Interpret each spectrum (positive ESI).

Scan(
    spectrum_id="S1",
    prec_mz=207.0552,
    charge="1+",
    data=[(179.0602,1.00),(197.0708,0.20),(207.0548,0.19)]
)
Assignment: C13H8N2O2, seen as [M+H-H2O]+; assigned to phenazine-1-carboxylic acid, O=C(O)c1cccc2nc3ccccc3nc12. (p = 0.96). Elutes at 270 s.
Peaks:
- 207.0548 C13H7N2O+ precursor
- 179.0602 C12H7N2+ (loss of CO)
Structure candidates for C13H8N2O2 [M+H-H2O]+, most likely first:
- phenazine-1-carboxylic acid, O=C(O)c1cccc2nc3ccccc3nc12 (0.96)
- none of these (0.04)

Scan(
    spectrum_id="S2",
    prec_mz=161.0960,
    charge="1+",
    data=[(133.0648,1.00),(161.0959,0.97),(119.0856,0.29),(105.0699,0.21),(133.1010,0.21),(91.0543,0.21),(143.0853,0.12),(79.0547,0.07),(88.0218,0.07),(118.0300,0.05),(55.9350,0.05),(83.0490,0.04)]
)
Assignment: Composition C11H13O+; not identified further. (p = 1.00). Elutes at 268 s.
Peaks:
- 161.0959 C11H13O+ precursor
- 143.0853 C11H11+ (loss of H2O)
- 133.1010 C10H13+ (loss of CO)
- 133.0648 C9H9O+ (loss of C2H4)
- 119.0856 C9H11+ (loss of C2H2O)
- 105.0699 C8H9+ (loss of C3H4O)
- 91.0543 C7H7+ (loss of C4H6O)
- 83.0490 C5H7O+ (loss of C6H6)
- 79.0547 C6H7+ (loss of C5H6O)

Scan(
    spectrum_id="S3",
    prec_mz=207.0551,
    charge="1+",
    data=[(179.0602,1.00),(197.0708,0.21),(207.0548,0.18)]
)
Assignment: C13H8N2O2, seen as [M+H-H2O]+; assigned to phenazine-1-carboxylic acid, O=C(O)c1cccc2nc3ccccc3nc12. (p = 0.96). Elutes at 265 s.
Peaks:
- 207.0548 C13H7N2O+ precursor
- 179.0602 C12H7N2+ (loss of CO)
Structure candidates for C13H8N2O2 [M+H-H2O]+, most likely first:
- phenazine-1-carboxylic acid, O=C(O)c1cccc2nc3ccccc3nc12 (0.96)
- none of these (0.04)

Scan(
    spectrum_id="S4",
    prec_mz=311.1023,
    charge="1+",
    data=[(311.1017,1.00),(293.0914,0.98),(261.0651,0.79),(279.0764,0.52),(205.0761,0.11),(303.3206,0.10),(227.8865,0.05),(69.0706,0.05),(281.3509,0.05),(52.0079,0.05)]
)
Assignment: Likely formula C17H14N2O4 ([M+H]+, ion C17H15N2O4+). (p = 0.97). Elutes at 267 s.
Peaks:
- 311.1017 C17H15N2O4+ precursor
- 293.0914 C17H13N2O3+ (loss of H2O)
- 279.0764 C16H11N2O3+ (loss of CH4O)
- 205.0761 C14H9N2+
- 69.0706 C5H9+
Structure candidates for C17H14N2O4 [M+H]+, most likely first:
- COC(=O)C(C)c1cccc2nc3c(C(=O)O)cccc3nc12 (in silico) (0.14)
- COc1cc(C=Cc2nc3c(C(=O)O)cccc3[nH]2)ccc1O (0.10)
- none of these (0.76)

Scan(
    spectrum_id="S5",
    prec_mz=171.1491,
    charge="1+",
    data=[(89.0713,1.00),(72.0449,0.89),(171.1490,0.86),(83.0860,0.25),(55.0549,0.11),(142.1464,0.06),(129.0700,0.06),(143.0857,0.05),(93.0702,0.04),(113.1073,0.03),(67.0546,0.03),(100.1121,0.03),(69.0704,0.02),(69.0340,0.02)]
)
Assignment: Likely formula C9H18N2O ([M+H]+, ion C9H19N2O+). (p = 0.91). Elutes at 265 s.
Peaks:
- 171.1490 C9H19N2O+ precursor
- 89.0713 C3H9N2O+ (loss of C6H10)
- 83.0860 C6H11+ (loss of C3H8N2O)
- 72.0449 C3H6NO+ (loss of C6H13N)
- 55.0549 C4H7+
Structure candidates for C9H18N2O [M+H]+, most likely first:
- 3-Cyclohexyl-1,1-dimethylurea, CN(C)C(=O)NC1CCCCC1 (0.49)
- none of these (0.51)

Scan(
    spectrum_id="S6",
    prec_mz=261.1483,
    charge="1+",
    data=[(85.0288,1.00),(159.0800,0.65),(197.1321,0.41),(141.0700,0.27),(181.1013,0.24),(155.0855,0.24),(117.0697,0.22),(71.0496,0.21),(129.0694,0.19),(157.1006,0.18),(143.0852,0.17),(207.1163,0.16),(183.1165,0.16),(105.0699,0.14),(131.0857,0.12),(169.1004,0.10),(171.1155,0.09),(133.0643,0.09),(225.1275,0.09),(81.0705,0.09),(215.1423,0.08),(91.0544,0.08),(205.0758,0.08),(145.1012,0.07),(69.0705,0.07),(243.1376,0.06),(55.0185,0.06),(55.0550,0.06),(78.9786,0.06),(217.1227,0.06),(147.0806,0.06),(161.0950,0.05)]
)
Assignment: Composition C16H21O3+; not identified further. (p = 1.00). Elutes at 264 s.
Peaks:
- 243.1376 C16H19O2+ (loss of H2O)
- 225.1275 C16H17O+ (loss of 2 H2O)
- 217.1227 C14H17O2+ (loss of C2H4O)
- 215.1423 C15H19O+ (loss of CH2O2)
- 207.1163 C16H15+ (loss of 3 H2O)
- 197.1321 C15H17+ (loss of CH2O2 + H2O)
- 183.1165 C14H15+ (loss of C2H6O3)
- 181.1013 C14H13+ (loss of C2H8O3)
- 169.1004 C13H13+ (loss of C3H8O3)
- 159.0800 C11H11O+
- 157.1006 C12H13+
- 155.0855 C12H11+
- 147.0806 C10H11O+
- 145.1012 C11H13+
- 143.0852 C11H11+
- 141.0700 C11H9+
- 133.0643 C9H9O+
- 131.0857 C10H11+
- 129.0694 C10H9+
- 117.0697 C9H9+
- 105.0699 C8H9+
- 91.0544 C7H7+
- 85.0288 C4H5O2+
- 81.0705 C6H9+
- 71.0496 C4H7O+
- 69.0705 C5H9+
- 55.0550 C4H7+
- 55.0185 C3H3O+

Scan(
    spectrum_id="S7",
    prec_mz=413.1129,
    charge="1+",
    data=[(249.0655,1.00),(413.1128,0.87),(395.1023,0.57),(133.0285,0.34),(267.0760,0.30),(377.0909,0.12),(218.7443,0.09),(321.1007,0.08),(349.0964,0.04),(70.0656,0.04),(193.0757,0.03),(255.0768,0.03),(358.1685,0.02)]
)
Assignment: Composition C24H17N2O5+; not identified further. (p = 0.95). Elutes at 270 s.
Peaks:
- 413.1128 C24H17N2O5+ precursor
- 395.1023 C24H15N2O4+ (loss of H2O)
- 267.0760 C15H11N2O3+
- 249.0655 C15H9N2O2+
- 133.0285 C8H5O2+

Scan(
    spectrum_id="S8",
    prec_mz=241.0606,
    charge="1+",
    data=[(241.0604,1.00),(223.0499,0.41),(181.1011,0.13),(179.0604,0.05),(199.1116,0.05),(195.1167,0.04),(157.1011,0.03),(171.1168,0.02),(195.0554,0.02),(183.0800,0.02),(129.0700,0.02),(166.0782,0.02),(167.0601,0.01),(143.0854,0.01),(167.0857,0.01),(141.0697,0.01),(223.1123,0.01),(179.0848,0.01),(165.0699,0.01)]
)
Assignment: Likely formula C13H8N2O3 ([M+H]+, ion C13H9N2O3+). Likely class: Diazanaphthalenes. (p = 0.97). Elutes at 265 s.
Peaks:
- 241.0604 C13H9N2O3+ precursor
- 223.0499 C13H7N2O2+ (loss of H2O)
- 195.0554 C12H7N2O+ (loss of CH2O2)
- 179.0604 C12H7N2+ (loss of CH2O3)
- 129.0700 C10H9+
Structure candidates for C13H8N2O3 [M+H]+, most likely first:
- 2-Hydroxyphenanzine-1-Carboxylic acid, O=C(O)c1c2[nH]c3ccccc3nc-2ccc1=O (0.09)
- 6-hydroxyphenazine-1-carboxylic acid, O=C(O)c1cccc2nc3c(O)cccc3nc12 (0.09)
- 1,4-DPCA, O=C(O)c1c[nH]c2c(ccc3cccnc32)c1=O (0.07)
- none of these (0.75)

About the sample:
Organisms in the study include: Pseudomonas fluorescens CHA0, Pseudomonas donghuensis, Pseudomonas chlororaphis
Mass spectrometer: Q Exactive HF
Preparation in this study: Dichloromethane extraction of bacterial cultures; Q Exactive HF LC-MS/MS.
Sample: extract: dichloromethane
Study: Soil Pseudomonas - GAC signal identification
